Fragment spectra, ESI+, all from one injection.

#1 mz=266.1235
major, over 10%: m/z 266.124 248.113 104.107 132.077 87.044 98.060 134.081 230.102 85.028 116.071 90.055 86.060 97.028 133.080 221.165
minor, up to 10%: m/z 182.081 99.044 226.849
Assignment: C10H20NO7+; most likely C10H19NO7 as [M+H]+. No structure assigned. Likely class: Carboxylic acids and derivatives. (p = 0.95). Collision energy 30.
Assigned peaks: m/z 266.124 C10H20NO7+ (precursor); m/z 248.113 C10H18NO6+ (H2O lost); m/z 230.102 C10H16NO5+ (2 H2O lost); m/z 182.081 C9H12NO3+ (CH8O4 lost); m/z 134.081 C5H12NO3+; m/z 116.071 C5H10NO2+; m/z 104.107 C5H14NO+; m/z 99.044 C5H7O2+; m/z 98.060 C5H8NO+; m/z 97.028 C5H5O2+; m/z 90.055 C3H8NO2+; m/z 87.044 C4H7O2+; m/z 86.060 C4H8NO+; m/z 85.028 C4H5O2+
Candidates for C10H19NO7 [M+H]+, with the chance of each: 0.15 1-[(3-carboxypropyl)amino]-1-deoxy-fructofuranose, O=C(O)CCCNCC1(O)OC(CO)C(O)C1O; 0.06 O=C(O)CCCNCC1(O)OCC(O)C(O)C1O; 0.79 other

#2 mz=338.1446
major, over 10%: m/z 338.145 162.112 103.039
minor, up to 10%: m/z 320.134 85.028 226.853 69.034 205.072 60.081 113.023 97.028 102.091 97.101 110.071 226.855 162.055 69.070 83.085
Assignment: Ion formula probably C13H24NO9+. This ion alone may not settle the call. (p = 0.87). Collision energy 30.
Assigned peaks: m/z 338.145 C13H24NO9+ (precursor); m/z 320.134 C13H22NO8+ (H2O lost); m/z 162.112 C7H16NO3+; m/z 113.023 C5H5O3+; m/z 103.039 C4H7O3+; m/z 102.091 C5H12NO+; m/z 97.101 C7H13+; m/z 97.028 C5H5O2+; m/z 85.028 C4H5O2+; m/z 69.034 C4H5O+; m/z 60.081 C3H10N+

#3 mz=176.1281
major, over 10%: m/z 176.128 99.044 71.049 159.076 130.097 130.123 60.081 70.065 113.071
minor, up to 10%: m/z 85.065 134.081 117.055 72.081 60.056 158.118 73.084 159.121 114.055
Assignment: Ion formula C8H18NO3+; adduct and structure open. (p = 0.94). Collision energy 30.
Assigned peaks: m/z 176.128 C8H18NO3+ (precursor); m/z 158.118 C8H16NO2+ (H2O lost); m/z 134.081 C5H12NO3+ (C3H6 lost); m/z 130.123 C7H16NO+ (CH2O2 lost); m/z 117.055 C5H9O3+ (C3H9N lost); m/z 114.055 C5H8NO2+ (C3H10O lost); m/z 99.044 C5H7O2+ (C3H11NO lost); m/z 85.065 C5H9O+ (C3H9NO2 lost); m/z 72.081 C4H10N+; m/z 71.049 C4H7O+; m/z 70.065 C4H8N+; m/z 60.081 C3H10N+
